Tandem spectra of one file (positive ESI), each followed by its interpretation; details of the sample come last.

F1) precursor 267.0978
69.070 <65> C5H9+ (loss of C7H6N2O5),
85.029 <161> C4H5O2+ (loss of C8H10N2O3),
87.081 <80> C5H11O+ (loss of C7H4N2O4),
127.039 <45> C6H7O3+ (loss of C6H8N2O2),
145.050 <63> C6H9O4+ (loss of C6H6N2O),
150.055 <1000> C8H8NO2+ (loss of C4H7NO3),
267.098 <95> C12H15N2O5+ precursor
Call: C12H15N2O5+; most likely C12H14N2O5 as [M+H]+. No structure assigned. (p = 0.96). RT = 4.8 min CE 30.
Chance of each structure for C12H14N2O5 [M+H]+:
O=C(O)CCC(=O)NC(Cc1ccncc1)C(=O)O (in silico) 16%
none of these 84%

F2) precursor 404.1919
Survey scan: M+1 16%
81.070 <138> C6H9+,
85.028 <94> C4H5O2+,
93.070 <99> C7H9+,
97.029 <87> C5H5O2+,
99.044 <368> C5H7O2+,
111.081 <173> C7H11O+,
133.101 <443> C10H13+,
137.060 <77> C8H9O2+,
161.096 <655> C11H13O+,
163.112 <133> C11H15O+,
179.107 <424> C11H15O2+,
189.091 <341> C12H13O2+,
207.102 <203> C12H15O3+ (loss of C6H15NO6),
225.112 <1000> C12H17O4+ (loss of C6H13NO5)
Call: C18H30NO9+; most likely C18H26O9 as [M+NH4]+. No structure assigned. (p = 1.00). RT = 4.8 min CE 30.

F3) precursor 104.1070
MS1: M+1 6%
58.065 <23> C3H8N+ dimethyliminium,
60.081 <265> C3H10N+ protonated trimethylamine,
104.107 <1000> C5H14NO+ precursor
Call: [M]+ of C5H14NO: Choline, C[N+](C)(C)CCO. Likely class: Organonitrogen compounds. (p = 0.93). RT = 4.8 min CE 30.
Chance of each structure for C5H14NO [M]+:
Choline, C[N+](C)(C)CCO 93%
none of these 7%

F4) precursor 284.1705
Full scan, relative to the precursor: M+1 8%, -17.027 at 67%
69.034 <43> C4H5O+,
69.070 <493> C5H9+,
70.065 <73>,
85.029 <1000> C4H5O2+ (loss of C7H21NO5),
87.081 <565> C5H11O+ (loss of C6H15NO6),
91.039 <83> C3H7O3+ (loss of C8H19NO4),
97.029 <177> C5H5O2+ (loss of C6H21NO5),
109.028 <117> C6H5O2+ (loss of C5H21NO5),
112.076 <160>,
127.039 <315> C6H7O3+ (loss of C5H19NO4),
140.070 <44>,
145.050 <634> C6H9O4+ (loss of C5H17NO3),
163.060 <188>,
267.145 <44> C11H23O7+ (loss of NH3)
Call: C11H26NO7+; most likely C11H22O7 as [M+NH4]+. No structure assigned. Likely class: Fatty Acyls. (p = 0.99). RT = 4.8 min CE 30.

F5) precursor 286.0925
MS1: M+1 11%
124.039 <1000> C6H6NO2+ (loss of C6H10O5),
124.076 <64> C7H10NO+ (loss of C5H6O6),
286.092 <321> C12H16NO7+ precursor
Call: C12H16NO7+; most likely C12H15NO7 as [M+H]+. No structure assigned. Likely class: Pyridines and derivatives. (p = 0.98). RT = 4.9 min CE 30.
Chance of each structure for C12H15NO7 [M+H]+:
O=CC(O)C(O)C(O)C(O)COC(=O)c1ccncc1 26%
Buchananine, O=C(OCC1OC(O)C(O)C(O)C1O)c1cccnc1 6%
none of these 68%

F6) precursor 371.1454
146.060 <690> C9H8NO+,
174.055 <525> C10H8NO2+ (loss of C6H15NO6),
192.066 <1000> C10H10NO3+ (loss of C6H13NO5)
Call: C16H23N2O8+; most likely C16H19NO8 as [M+NH4]+. No structure assigned. (p = 0.99). RT = 4.9 min CE 30.
Chance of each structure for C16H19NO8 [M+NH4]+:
2-oxindole-3-acetyl-glucose, O=C(CC1C(=O)Nc2ccccc21)OC1OC(CO)C(O)C(O)C1O 35%
O=C(O)Cc1cn(OC2OC(CO)C(O)C(O)C2O)c2ccccc12 3%
O=C(O)CC1C(=O)N(C2OC(CO)C(O)C(O)C2O)c2ccccc21 3%
none of these 59%

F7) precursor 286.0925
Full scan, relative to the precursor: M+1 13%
106.065 <52> C7H8N+ (loss of C5H8O7),
124.039 <1000> C6H6NO2+ (loss of C6H10O5),
124.076 <277> C7H10NO+ (loss of C5H6O6),
286.093 <235> C12H16NO7+ precursor
Call: The ion is C12H16NO7+. (p = 1.00). RT = 4.8 min CE 30.
Chance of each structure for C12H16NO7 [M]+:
N-Glucosylnicotinate, O=C(O)c1ccc[n+](C2OC(CO)C(O)C(O)C2O)c1 24%
none of these 76%

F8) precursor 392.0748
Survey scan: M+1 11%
230.022 <521> C10H9KNO3+ (loss of C6H10O5),
392.075 <1000> C16H19KNO8+ precursor
Call: C16H19KNO8+; most likely C16H19NO8 as [M+K]+. No structure assigned. Another ion of the same compound would help confirm this. (p = 0.92). RT = 4.9 min CE 30.

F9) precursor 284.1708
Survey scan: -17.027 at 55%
69.034 <44> C4H5O+,
69.070 <531> C5H9+,
70.065 <59>,
85.028 <1000> C4H5O2+ (loss of C7H21NO5),
87.081 <583> C5H11O+ (loss of C6H15NO6),
91.039 <51> C3H7O3+ (loss of C8H19NO4),
97.029 <196> C5H5O2+ (loss of C6H21NO5),
109.028 <46> C6H5O2+ (loss of C5H21NO5),
112.076 <235>,
127.039 <410> C6H7O3+ (loss of C5H19NO4),
145.050 <756> C6H9O4+ (loss of C5H17NO3),
163.060 <174>,
267.145 <59> C11H23O7+ (loss of NH3)
Call: The ion is C11H26NO7+. Likely class: Fatty Acyls. (p = 1.00). RT = 4.9 min CE 30.

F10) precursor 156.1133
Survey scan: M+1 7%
84.081 <147> C5H10N+ (loss of C2H4N2O),
110.060 <86> C6H8NO+ (loss of CH6N2),
111.092 <1000> C6H11N2+ (loss of CH3NO),
112.076 <58> C6H10NO+ (loss of CH4N2),
138.055 <42>,
156.113 <184> C7H14N3O+ precursor
Call: C7H14N3O+; most likely C7H13N3O as [M+H]+. No structure assigned. Likely class: Carboxylic acids and derivatives. (p = 0.71). RT = 4.8 min CE 30.

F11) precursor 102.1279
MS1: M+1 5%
56.050 <10>,
58.065 <78> C3H8N+ (loss of C3H8),
72.081 <34> C4H10N+ (loss of C2H6),
74.097 <179> C4H12N+ (loss of C2H4),
102.128 <1000> C6H16N+ precursor
Call: C6H16N+; most likely C6H15N as [M+H]+. No structure assigned. Likely class: Organonitrogen compounds. (p = 0.92). RT = 4.8 min CE 30.
Chance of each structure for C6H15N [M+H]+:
Triethylamine, CCN(CC)CC 45%
none of these 55%

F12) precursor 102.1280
56.050 <9>,
58.065 <66> C3H8N+ (loss of C3H8),
72.081 <32> C4H10N+ (loss of C2H6),
74.097 <176> C4H12N+ (loss of C2H4),
102.128 <1000> C6H16N+ precursor
Call: C6H16N+; most likely C6H15N as [M+H]+. No structure assigned. Likely class: Organonitrogen compounds. (p = 0.92). RT = 4.9 min CE 30.
Chance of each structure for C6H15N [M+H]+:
Triethylamine, CCN(CC)CC 45%
none of these 55%

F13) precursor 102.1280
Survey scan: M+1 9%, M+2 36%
56.050 <10>,
58.065 <79> C3H8N+ (loss of C3H8),
72.081 <28> C4H10N+ (loss of C2H6),
74.097 <189> C4H12N+ (loss of C2H4),
102.128 <1000> C6H16N+ precursor
Call: C6H16N+; most likely C6H15N as [M+H]+. No structure assigned. Likely class: Organonitrogen compounds. (p = 0.92). RT = 4.9 min CE 30.
Chance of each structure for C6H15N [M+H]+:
Triethylamine, CCN(CC)CC 45%
none of these 55%

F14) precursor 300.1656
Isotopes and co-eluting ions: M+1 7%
59.049 <290> C3H7O+,
85.029 <44> C4H5O2+,
89.060 <179> C4H9O2+,
103.076 <134> C5H11O2+ (loss of C6H15NO6),
121.086 <1000> C5H13O3+ (loss of C6H13NO5)
Call: The ion is C11H26NO8+. (p = 1.00). RT = 4.9 min CE 30.

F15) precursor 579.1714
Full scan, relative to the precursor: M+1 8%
57.070 <55>,
71.049 <180> C4H7O+,
71.086 <47>,
85.028 <198> C4H5O2+,
129.055 <54> C6H9O3+,
287.055 <1000> C15H11O6+,
433.113 <91> C21H21O10+ (loss of C6H10O4)
Call: C27H30O14, seen as [M+H]+. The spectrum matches Kaempferitrin, CC1OC(Oc2cc(O)c3c(=O)c(OC4OC(C)C(O)C(O)C4O)c(-c4ccc(O)cc4)oc3c2)C(O)C(O)C1O (MSI level 2). A positional isomer or stereoisomer could give the same spectrum. Compound class: Flavonoids. RT = 4.9 min CE 30.

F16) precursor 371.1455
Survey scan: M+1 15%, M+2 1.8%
146.060 <731> C9H8NO+,
174.055 <512> C10H8NO2+ (loss of C6H15NO6),
192.066 <1000> C10H10NO3+ (loss of C6H13NO5),
268.264 <100>,
271.117 <53>,
299.110 <148>
Call: C16H23N2O8+; most likely C16H19NO8 as [M+NH4]+. No structure assigned. (p = 0.99). RT = 4.8 min CE 30.
Chance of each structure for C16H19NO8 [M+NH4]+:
2-oxindole-3-acetyl-glucose, O=C(CC1C(=O)Nc2ccccc21)OC1OC(CO)C(O)C(O)C1O 35%
O=C(O)Cc1cn(OC2OC(CO)C(O)C(O)C2O)c2ccccc12 3%
O=C(O)CC1C(=O)N(C2OC(CO)C(O)C(O)C2O)c2ccccc21 3%
none of these 59%

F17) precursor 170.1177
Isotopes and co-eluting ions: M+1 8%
55.055 <336> C4H7+ (loss of C5H9NO2),
67.054 <230> C5H7+ (loss of C4H9NO2),
79.054 <276> C6H7+ (loss of C3H9NO2),
83.086 <609> C6H11+ (loss of C3H5NO2),
93.070 <168> C7H9+ (loss of C2H7NO2),
97.101 <929> C7H13+ (loss of C2H3NO2),
107.086 <861> C8H11+ (loss of CH5NO2),
124.112 <397> C8H14N+ (loss of CH2O2),
125.096 <1000> C8H13O+ (loss of CH3NO),
135.081 <450> C9H11O+ (loss of H2O + NH3),
142.123 <478> C8H16NO+ (loss of CO),
152.071 <221>,
153.091 <240> C9H13O2+ (loss of NH3),
170.117 <875> C9H16NO2+ precursor
Call: The ion is C9H16NO2+. (p = 1.00). RT = 4.8 min CE 30.
Chance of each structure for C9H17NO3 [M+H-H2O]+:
9-amino-9-oxononanoic acid, NC(=O)CCCCCCCC(=O)O 10%
none of these 90%

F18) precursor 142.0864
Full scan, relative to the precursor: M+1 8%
68.050 <154> C4H6N+ (loss of C3H6O2),
70.065 <23> C4H8N+ (loss of C3H4O2),
96.081 <519> C6H10N+ (loss of CH2O2),
124.040 <42>,
142.087 <1000> C7H12NO2+ precursor
Call: The ion is C7H12NO2+. Likely class: Carboxylic acids and derivatives. (p = 1.00). RT = 4.8 min CE 30.

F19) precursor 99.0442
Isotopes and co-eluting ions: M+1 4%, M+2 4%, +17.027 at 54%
53.039 <212> C4H5+ (loss of CH2O2),
55.018 <14> C3H3O+ (loss of C2H4O),
55.055 <24> C4H7+ (loss of CO2),
57.034 <22> C3H5O+ (loss of C2H2O),
69.034 <12> C4H5O+ (loss of CH2O),
71.049 <115> C4H7O+ (loss of CO),
71.061 <16>,
81.033 <134> C5H5O+ (loss of H2O),
82.029 <17>,
82.065 <77>,
99.044 <1000> C5H7O2+ precursor
Call: C5H7O2+; most likely C5H6O2 as [M+H]+. No structure assigned. (p = 0.97). RT = 4.8 min CE 30.
Chance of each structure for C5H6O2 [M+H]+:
1,3-Cyclopentanedione, O=C1CCC(=O)C1 30%
3-methylcyclobutane-1,2-dione, CC1CC(=O)C1=O 4%
1,2-Cyclopentanedione, O=C1CCCC1=O 4%
alpha-Angelica lactone, CC1=CCC(=O)O1 4%
none of these 58%

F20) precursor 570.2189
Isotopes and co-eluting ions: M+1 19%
137.060 <260> C8H9O2+,
149.060 <88> C9H9O2+,
161.060 <182> C10H9O2+,
162.068 <104> C10H10O2+•,
175.039 <89> C10H7O3+,
177.055 <311> C10H9O3+,
179.071 <97> C10H11O3+,
201.055 <1000> C12H9O3+,
219.065 <504> C12H11O4+,
323.090 <102>,
325.107 <783>,
337.108 <131>,
343.118 <292> C19H19O6+,
355.118 <328>
Call: C26H36NO13+; most likely C26H32O13 as [M+NH4]+. No structure assigned. (p = 0.99). RT = 4.8 min CE 30.
Chance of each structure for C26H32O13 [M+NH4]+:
COc1cc(C=CC(=O)O)ccc1OC(CO)C(O)c1ccc(OC2OC(CO)C(O)C(O)C2O)c(OC)c1 8%
COc1cc(C(OC2OC(CO)C(O)C(O)C2O)C(CO)Oc2ccc(C=CC(=O)O)cc2OC)ccc1O (in silico) 5%
none of these 87%

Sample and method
Organism: Arabidopsis thaliana
Instrument: Thermo Q Exactive HF hybrid Orbitrap
This injection: material: plant tissue; method: HILIC amide, positive mode
Dataset: Arabidopsis Nit1 knockout metabolomics
Repository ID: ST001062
